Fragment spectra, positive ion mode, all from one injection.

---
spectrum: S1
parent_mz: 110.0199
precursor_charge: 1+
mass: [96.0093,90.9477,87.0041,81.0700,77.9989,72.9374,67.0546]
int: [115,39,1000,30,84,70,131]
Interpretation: Unknown. Retention time: 386 s.

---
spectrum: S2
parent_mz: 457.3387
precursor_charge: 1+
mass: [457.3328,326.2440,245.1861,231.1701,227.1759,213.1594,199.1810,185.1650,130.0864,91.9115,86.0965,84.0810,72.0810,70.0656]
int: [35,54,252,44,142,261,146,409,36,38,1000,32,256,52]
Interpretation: Likely formula C23H44N4O5 ([M+H]+, ion C23H45N4O5+). Retention time: 208 s.
Annotated peaks: m/z 326.2440 C17H32N3O3+ | m/z 245.1861 C12H25N2O3+ | m/z 231.1701 C11H23N2O3+ | m/z 227.1759 C12H23N2O2+ | m/z 213.1594 C11H21N2O2+ | m/z 199.1810 C11H23N2O+ | m/z 185.1650 C10H21N2O+ | m/z 86.0965 C5H12N+ | m/z 72.0810 C4H10N+ | m/z 70.0656 C4H8N+

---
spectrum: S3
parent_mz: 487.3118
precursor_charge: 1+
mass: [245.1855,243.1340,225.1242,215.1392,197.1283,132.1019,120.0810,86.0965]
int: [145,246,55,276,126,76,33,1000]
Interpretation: Composition C23H43N4O7+; not identified further. Retention time: 203 s.
Annotated peaks: m/z 245.1855 C12H25N2O3+ | m/z 243.1340 C11H19N2O4+ | m/z 225.1242 C11H17N2O3+ | m/z 215.1392 C10H19N2O3+ | m/z 197.1283 C10H17N2O2+ | m/z 132.1019 C6H14NO2+ | m/z 86.0965 C5H12N+

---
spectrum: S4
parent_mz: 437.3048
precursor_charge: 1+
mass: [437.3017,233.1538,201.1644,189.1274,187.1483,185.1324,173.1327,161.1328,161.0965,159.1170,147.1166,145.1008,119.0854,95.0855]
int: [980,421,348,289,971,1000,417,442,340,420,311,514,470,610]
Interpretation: Unknown. Retention time: 314 s.

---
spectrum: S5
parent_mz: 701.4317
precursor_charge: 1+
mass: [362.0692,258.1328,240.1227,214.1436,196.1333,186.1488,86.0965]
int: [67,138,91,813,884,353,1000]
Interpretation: Likely formula C34H57N3O11 ([M+NH4]+, ion C34H61N4O11+). Retention time: 374 s.
Chance of each structure for C34H57N3O11 [M+NH4]+: CCC(C(=O)O)C1C(=O)OC(C(C)C)C(=O)N(C)C(C(C)C)C(=O)OC(C(C)C)C(=O)N(C)C(C(C)C)C(=O)OC(C(C)C)C(=O)N1C (in silico), p=0.06 | CC(C)C1OC(=O)C(C(C)C)N(C)C(=O)C(C(C)C)OC(=O)C(C(C)CC(=O)O)N(C)C(=O)C(C(C)C)OC(=O)C(C(C)C)N(C)C1=O (in silico), p=0.04 | CCC(C(=O)O)C1OC(=O)C(C(C)C)N(C)C(=O)C(C(C)C)OC(=O)C(C(C)C)N(C)C(=O)C(C(C)C)OC(=O)C(C(C)C)N(C)C1=O (in silico), p=0.03 | none of these, p=0.87
Annotated peaks: m/z 258.1328 C12H20NO5+ | m/z 240.1227 C12H18NO4+ | m/z 214.1436 C11H20NO3+ | m/z 196.1333 C11H18NO2+ | m/z 186.1488 C10H20NO2+ | m/z 86.0965 C5H12N+

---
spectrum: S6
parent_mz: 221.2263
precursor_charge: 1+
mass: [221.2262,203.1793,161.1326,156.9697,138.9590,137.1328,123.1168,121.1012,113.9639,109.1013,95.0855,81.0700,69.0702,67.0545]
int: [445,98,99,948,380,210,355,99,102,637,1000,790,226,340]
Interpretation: Composition C16H29+; not identified further. Retention time: 395 s.
Annotated peaks: m/z 221.2262 C16H29+ (precursor) | m/z 137.1328 C10H17+ loss of C6H12 | m/z 123.1168 C9H15+ loss of C7H14 | m/z 121.1012 C9H13+ | m/z 109.1013 C8H13+ | m/z 95.0855 C7H11+ | m/z 81.0700 C6H9+ | m/z 69.0702 C5H9+ | m/z 67.0545 C5H7+

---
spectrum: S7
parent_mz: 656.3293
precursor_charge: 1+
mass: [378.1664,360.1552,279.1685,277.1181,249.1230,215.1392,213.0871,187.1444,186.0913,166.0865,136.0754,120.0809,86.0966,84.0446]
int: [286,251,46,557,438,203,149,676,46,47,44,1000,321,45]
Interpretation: Likely formula C33H45N5O9 ([M+H]+, ion C33H46N5O9+). Retention time: 217 s.
Chance of each structure for C33H45N5O9 [M+H]+: CCC(C)C(NC(=O)C(NC(=O)C(CCC(=O)O)NC(=O)C(N)Cc1ccccc1)C(C)O)C(=O)NC(Cc1ccccc1)C(=O)O (in silico), p=0.07 | CC(C)CC(NC(=O)C(NC(=O)C(CCC(=O)O)NC(=O)C(N)Cc1ccccc1)C(C)O)C(=O)NC(Cc1ccccc1)C(=O)O (in silico), p=0.06 | none of these, p=0.87
Annotated peaks: m/z 378.1664 C18H24N3O6+ | m/z 360.1552 C18H22N3O5+ | m/z 277.1181 C14H17N2O4+ | m/z 249.1230 C13H17N2O3+ | m/z 215.1392 C10H19N2O3+ | m/z 213.0871 C9H13N2O4+ | m/z 187.1444 C9H19N2O2+ | m/z 186.0913 C12H12NO+ | m/z 166.0865 C9H12NO2+ | m/z 136.0754 C8H10NO+ | m/z 120.0809 C8H10N+ | m/z 86.0966 C5H12N+ | m/z 84.0446 C4H6NO+

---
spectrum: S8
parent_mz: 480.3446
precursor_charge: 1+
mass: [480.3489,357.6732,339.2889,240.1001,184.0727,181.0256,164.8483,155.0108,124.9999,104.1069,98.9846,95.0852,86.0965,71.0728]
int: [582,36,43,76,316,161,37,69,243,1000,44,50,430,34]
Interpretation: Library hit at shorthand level: LPC O-16:1 | C24H50NO6P | [M+H]+. Retention time: 384 s.
Annotated peaks: m/z 480.3489 C24H51NO6P+ (precursor) | m/z 240.1001 C8H19NO5P+ | m/z 184.0727 C5H15NO4P+ | m/z 181.0256 C5H10O5P+ | m/z 124.9999 C2H6O4P+ | m/z 104.1069 C5H14NO+ | m/z 86.0965 C5H12N+

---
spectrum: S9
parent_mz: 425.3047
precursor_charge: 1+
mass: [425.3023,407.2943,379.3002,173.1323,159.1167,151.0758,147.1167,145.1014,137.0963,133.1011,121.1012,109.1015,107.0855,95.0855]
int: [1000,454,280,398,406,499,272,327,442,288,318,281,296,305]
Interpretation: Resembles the [M+H]+ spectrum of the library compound (CC1(C(=O)O)CCC2(C)CCC3(C)C(=C2C1)CC(=O)C1C2(C)CCC(=O)C(C)(C)C2CCC13C, m/z 469.3312); the precursor differs by -C2H4O. Formula C28H40O3, [M+H]+. The link is tentative. Retention time: 369 s.
Annotated peaks: m/z 425.3023 C28H41O3+ (precursor) | m/z 407.2943 C28H39O2+ loss of H2O | m/z 379.3002 C27H39O+ loss of CH2O2 | m/z 173.1323 C13H17+ | m/z 159.1167 C12H15+ | m/z 147.1167 C11H15+ | m/z 145.1014 C11H13+ | m/z 137.0963 C9H13O+ | m/z 133.1011 C10H13+ | m/z 121.1012 C9H13+ | m/z 109.1015 C8H13+ | m/z 107.0855 C8H11+ | m/z 95.0855 C7H11+

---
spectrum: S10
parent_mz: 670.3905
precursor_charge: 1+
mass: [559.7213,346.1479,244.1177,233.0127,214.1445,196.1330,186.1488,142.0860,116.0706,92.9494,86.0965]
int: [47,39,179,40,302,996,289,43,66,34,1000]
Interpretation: Likely formula C33H55N3O11 ([M+H]+, ion C33H56N3O11+). Retention time: 363 s.
Chance of each structure for C33H55N3O11 [M+H]+: CC(C)C1OC(=O)C(C(C)C)N(C)C(=O)C(C(C)C)OC(=O)C(C(C)C(=O)O)N(C)C(=O)C(C(C)C)OC(=O)C(C(C)C)N(C)C1=O (in silico), p=0.18 | none of these, p=0.82
Annotated peaks: m/z 244.1177 C11H18NO5+ | m/z 214.1445 C11H20NO3+ | m/z 196.1330 C11H18NO2+ | m/z 186.1488 C10H20NO2+ | m/z 142.0860 C7H12NO2+ | m/z 116.0706 C5H10NO2+ | m/z 86.0965 C5H12N+

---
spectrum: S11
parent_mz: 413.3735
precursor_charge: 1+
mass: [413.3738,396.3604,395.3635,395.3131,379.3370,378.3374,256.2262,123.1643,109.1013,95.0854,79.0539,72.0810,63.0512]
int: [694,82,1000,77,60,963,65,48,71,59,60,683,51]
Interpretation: Best ion formula, uncertain: C24H49N2O3+. Retention time: 330 s.
Annotated peaks: m/z 413.3738 C24H49N2O3+ (precursor) | m/z 395.3635 C24H47N2O2+ loss of H2O | m/z 378.3374 C24H44NO2+ loss of H2O + NH3 | m/z 256.2262 C15H30NO2+ | m/z 109.1013 C8H13+ | m/z 95.0854 C7H11+ | m/z 79.0539 C6H7+ | m/z 72.0810 C4H10N+

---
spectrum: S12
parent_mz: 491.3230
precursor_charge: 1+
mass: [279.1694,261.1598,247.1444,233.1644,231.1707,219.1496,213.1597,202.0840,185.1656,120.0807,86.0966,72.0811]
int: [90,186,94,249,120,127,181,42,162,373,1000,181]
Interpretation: Likely formula C26H42N4O5 ([M+H]+, ion C26H43N4O5+). Retention time: 224 s.
Annotated peaks: m/z 279.1694 C15H23N2O3+ | m/z 261.1598 C15H21N2O2+ | m/z 247.1444 C14H19N2O2+ | m/z 233.1644 C14H21N2O+ | m/z 231.1707 C11H23N2O3+ | m/z 219.1496 C13H19N2O+ | m/z 213.1597 C11H21N2O2+ | m/z 185.1656 C10H21N2O+ | m/z 120.0807 C8H10N+ | m/z 86.0966 C5H12N+ | m/z 72.0811 C4H10N+

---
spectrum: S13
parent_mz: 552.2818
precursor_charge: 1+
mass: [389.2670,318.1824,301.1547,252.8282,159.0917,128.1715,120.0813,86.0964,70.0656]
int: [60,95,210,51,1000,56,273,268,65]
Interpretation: Likely formula C29H37N5O6 ([M+H]+, ion C29H38N5O6+). Retention time: 223 s.
Annotated peaks: m/z 301.1547 C17H21N2O3+ | m/z 159.0917 C10H11N2+ | m/z 120.0813 C8H10N+ | m/z 86.0964 C5H12N+ | m/z 70.0656 C4H8N+

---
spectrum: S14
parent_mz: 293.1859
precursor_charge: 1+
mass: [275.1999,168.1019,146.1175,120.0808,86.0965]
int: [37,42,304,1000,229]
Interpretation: Likely formula C16H24N2O3 ([M+H]+, ion C16H25N2O3+). Retention time: 203 s.
Chance of each structure for C16H24N2O3 [M+H]+: COC(=O)C(CC(C)C)NC(=O)C(N)Cc1ccccc1, p=0.46 | COC(=O)C(Cc1ccccc1)NC(=O)C(N)CC(C)C, p=0.07 | CCC(C)C(NC(=O)C(N)Cc1ccccc1)C(=O)OC (in silico), p=0.03 | none of these, p=0.44
Annotated peaks: m/z 168.1019 C9H14NO2+ | m/z 146.1175 C7H16NO2+ | m/z 120.0808 C8H10N+ | m/z 86.0965 C5H12N+

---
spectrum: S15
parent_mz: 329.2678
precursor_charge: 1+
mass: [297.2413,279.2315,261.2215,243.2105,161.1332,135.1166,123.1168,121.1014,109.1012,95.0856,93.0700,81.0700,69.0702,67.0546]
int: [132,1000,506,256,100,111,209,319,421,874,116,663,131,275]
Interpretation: Likely formula C19H36O4 ([M+H]+, ion C19H37O4+). Retention time: 372 s.
Annotated peaks: m/z 297.2413 C18H33O3+ loss of CH4O | m/z 279.2315 C18H31O2+ loss of CH6O2 | m/z 261.2215 C18H29O+ loss of CH8O3 | m/z 243.2105 C18H27+ loss of CH10O4 | m/z 161.1332 C12H17+ | m/z 135.1166 C10H15+ | m/z 123.1168 C9H15+ | m/z 121.1014 C9H13+ | m/z 109.1012 C8H13+ | m/z 95.0856 C7H11+ | m/z 93.0700 C7H9+ | m/z 81.0700 C6H9+ | m/z 69.0702 C5H9+ | m/z 67.0546 C5H7+

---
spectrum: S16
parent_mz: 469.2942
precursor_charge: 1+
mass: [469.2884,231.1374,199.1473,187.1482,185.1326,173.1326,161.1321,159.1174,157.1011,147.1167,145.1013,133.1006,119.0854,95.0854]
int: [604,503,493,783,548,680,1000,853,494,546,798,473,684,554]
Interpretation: No annotation. Retention time: 285 s.

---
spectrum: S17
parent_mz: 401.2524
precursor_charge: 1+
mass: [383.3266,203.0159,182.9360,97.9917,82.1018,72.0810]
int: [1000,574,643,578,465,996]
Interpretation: Not annotated. Retention time: 232 s.

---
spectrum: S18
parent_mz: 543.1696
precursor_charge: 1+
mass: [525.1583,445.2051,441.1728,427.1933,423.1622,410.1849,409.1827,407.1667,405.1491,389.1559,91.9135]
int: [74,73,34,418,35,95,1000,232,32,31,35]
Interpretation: Unknown. Retention time: 256 s.

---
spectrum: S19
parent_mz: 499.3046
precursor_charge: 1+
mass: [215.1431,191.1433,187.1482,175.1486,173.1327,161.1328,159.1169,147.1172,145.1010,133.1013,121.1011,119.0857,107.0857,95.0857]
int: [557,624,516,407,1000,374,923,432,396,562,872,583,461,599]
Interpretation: Composition C30H43O6+; not identified further. Retention time: 300 s.
Annotated peaks: m/z 215.1431 C15H19O+ | m/z 191.1433 C13H19O+ | m/z 187.1482 C14H19+ | m/z 175.1486 C13H19+ | m/z 173.1327 C13H17+ | m/z 161.1328 C12H17+ | m/z 159.1169 C12H15+ | m/z 147.1172 C11H15+ | m/z 145.1010 C11H13+ | m/z 133.1013 C10H13+ | m/z 121.1011 C9H13+ | m/z 119.0857 C9H11+ | m/z 107.0857 C8H11+ | m/z 95.0857 C7H11+

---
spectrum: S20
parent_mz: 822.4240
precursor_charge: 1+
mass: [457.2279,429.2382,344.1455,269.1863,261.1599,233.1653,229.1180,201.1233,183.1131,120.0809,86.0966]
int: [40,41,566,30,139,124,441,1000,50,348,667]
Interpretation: Likely formula C38H59N7O13 ([M+H]+, ion C38H60N7O13+). Retention time: 227 s.
Annotated peaks: m/z 261.1599 C15H21N2O2+ | m/z 233.1653 C14H21N2O+ | m/z 229.1180 C10H17N2O4+ | m/z 201.1233 C9H17N2O3+ | m/z 183.1131 C9H15N2O2+ | m/z 120.0809 C8H10N+ | m/z 86.0966 C5H12N+

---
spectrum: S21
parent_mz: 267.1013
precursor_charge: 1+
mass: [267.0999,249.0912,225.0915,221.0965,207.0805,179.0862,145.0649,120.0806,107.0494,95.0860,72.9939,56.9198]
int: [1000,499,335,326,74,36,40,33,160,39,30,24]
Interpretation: No confident match or formula. Retention time: 206 s.

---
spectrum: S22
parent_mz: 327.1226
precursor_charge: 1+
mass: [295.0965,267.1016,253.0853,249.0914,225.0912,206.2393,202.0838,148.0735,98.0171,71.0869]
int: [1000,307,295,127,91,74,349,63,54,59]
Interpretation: Composition C19H19O5+; not identified further. Retention time: 239 s.
Annotated peaks: m/z 295.0965 C18H15O4+ loss of CH4O | m/z 267.1016 C17H15O3+ loss of C2H4O2 | m/z 253.0853 C16H13O3+ loss of C3H6O2 | m/z 249.0914 C17H13O2+ loss of C2H6O3 | m/z 225.0912 C15H13O2+

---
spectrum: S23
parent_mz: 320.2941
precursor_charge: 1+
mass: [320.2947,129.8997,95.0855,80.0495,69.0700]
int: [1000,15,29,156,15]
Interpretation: Composition C21H38NO+; not identified further. Likely class: Pyridines and derivatives. Retention time: 305 s.
Annotated peaks: m/z 320.2947 C21H38NO+ (precursor) | m/z 95.0855 C7H11+ | m/z 80.0495 C5H6N+ | m/z 69.0700 C5H9+

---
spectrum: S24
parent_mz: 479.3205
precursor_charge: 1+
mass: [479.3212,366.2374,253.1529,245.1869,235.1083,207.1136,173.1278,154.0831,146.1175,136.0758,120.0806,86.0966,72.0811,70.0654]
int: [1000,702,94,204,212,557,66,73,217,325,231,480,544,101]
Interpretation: Likely formula C23H44N4O5 ([M+Na]+, ion C23H44N4NaO5+). This ion alone may not settle the call. Retention time: 207 s.
Annotated peaks: m/z 479.3212 C23H44N4NaO5+ (precursor) | m/z 253.1529 C11H22N2NaO3+ | m/z 173.1278 C8H17N2O2+ | m/z 146.1175 C7H16NO2+ | m/z 136.0758 C8H10NO+ | m/z 120.0806 C8H10N+ | m/z 86.0966 C5H12N+ | m/z 72.0811 C4H10N+ | m/z 70.0654 C4H8N+

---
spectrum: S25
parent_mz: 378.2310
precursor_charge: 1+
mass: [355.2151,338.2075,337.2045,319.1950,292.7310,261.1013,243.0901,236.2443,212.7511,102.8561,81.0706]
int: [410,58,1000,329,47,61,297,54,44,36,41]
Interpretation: No annotation. Retention time: 395 s.

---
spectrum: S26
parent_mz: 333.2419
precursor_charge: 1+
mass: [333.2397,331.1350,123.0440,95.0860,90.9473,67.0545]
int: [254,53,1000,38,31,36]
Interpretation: Composition C21H33O3+; not identified further. Retention time: 379 s.
Annotated peaks: m/z 333.2397 C21H33O3+ (precursor) | m/z 123.0440 C7H7O2+

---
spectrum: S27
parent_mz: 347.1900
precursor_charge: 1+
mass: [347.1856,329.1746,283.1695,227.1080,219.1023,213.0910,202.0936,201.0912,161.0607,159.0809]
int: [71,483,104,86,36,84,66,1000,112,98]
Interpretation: No confident match or formula. Retention time: 237 s.

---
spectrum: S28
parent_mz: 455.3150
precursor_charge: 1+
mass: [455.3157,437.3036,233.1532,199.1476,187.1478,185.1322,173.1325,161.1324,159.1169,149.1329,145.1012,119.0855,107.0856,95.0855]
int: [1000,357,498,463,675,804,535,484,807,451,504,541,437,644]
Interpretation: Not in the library, but it fragments like Platanic acid (CC(=O)C1CCC2(C(=O)O)CCC3(C)C(CCC4C5(C)CCC(O)C(C)(C)C5CCC43C)C12) offset by -4.0313 = -H4. So [M+H]+ of C29H42O4. Probably four fewer hydrogens (two more double bonds or rings); the site is not known. The scaffold is a hypothesis. Retention time: 293 s.
Annotated peaks: m/z 455.3157 C29H43O4+ (precursor) | m/z 437.3036 C29H41O3+ loss of H2O | m/z 233.1532 C15H21O2+ | m/z 199.1476 C15H19+ | m/z 187.1478 C14H19+ | m/z 185.1322 C14H17+ | m/z 173.1325 C13H17+ | m/z 161.1324 C12H17+ | m/z 159.1169 C12H15+ | m/z 149.1329 C11H17+ | m/z 145.1012 C11H13+ | m/z 119.0855 C9H11+ | m/z 107.0856 C8H11+ | m/z 95.0855 C7H11+

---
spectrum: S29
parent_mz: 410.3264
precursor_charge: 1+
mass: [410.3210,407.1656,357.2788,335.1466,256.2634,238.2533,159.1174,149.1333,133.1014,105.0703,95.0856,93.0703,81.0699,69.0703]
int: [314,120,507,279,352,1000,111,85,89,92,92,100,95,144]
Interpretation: Composition C24H44NO4+; not identified further. Retention time: 344 s.
Annotated peaks: m/z 357.2788 C24H37O2+ loss of 2 H2O + NH3 | m/z 256.2634 C16H34NO+ | m/z 238.2533 C16H32N+ | m/z 159.1174 C12H15+ | m/z 149.1333 C11H17+ | m/z 133.1014 C10H13+ | m/z 105.0703 C8H9+ | m/z 95.0856 C7H11+ | m/z 93.0703 C7H9+ | m/z 81.0699 C6H9+ | m/z 69.0703 C5H9+

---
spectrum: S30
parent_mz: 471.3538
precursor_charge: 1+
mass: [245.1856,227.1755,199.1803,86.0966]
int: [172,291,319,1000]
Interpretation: Composition C24H47N4O5+; not identified further. Retention time: 224 s.
Annotated peaks: m/z 245.1856 C12H25N2O3+ | m/z 227.1755 C12H23N2O2+ | m/z 199.1803 C11H23N2O+ | m/z 86.0966 C5H12N+

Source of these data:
Organism: Mus musculus
Acquired on: Q Exactive
Preparation in this study: Fecal pellets extracted in 50% methanol with bead homogenization, dried and resuspended in 50% methanol with sulfadimethoxine. Injected 5 uL on a C18 Kinetex column, water/acetonitrile with formic acid, Q Exactive positive mode DDA.
Material: feces
Strain: C57BL/6N
Setting: chronic disruption of rhythms
Social defeat: SD
Treatment: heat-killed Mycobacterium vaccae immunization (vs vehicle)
Time: day -1
Latitude and longitude as deposited: 40.10 N, 107.25 W
Method: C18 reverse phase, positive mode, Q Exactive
Study: ONR Primary - Stool
Keywords: GNPS, stool, sleep, metabolomics
Accession: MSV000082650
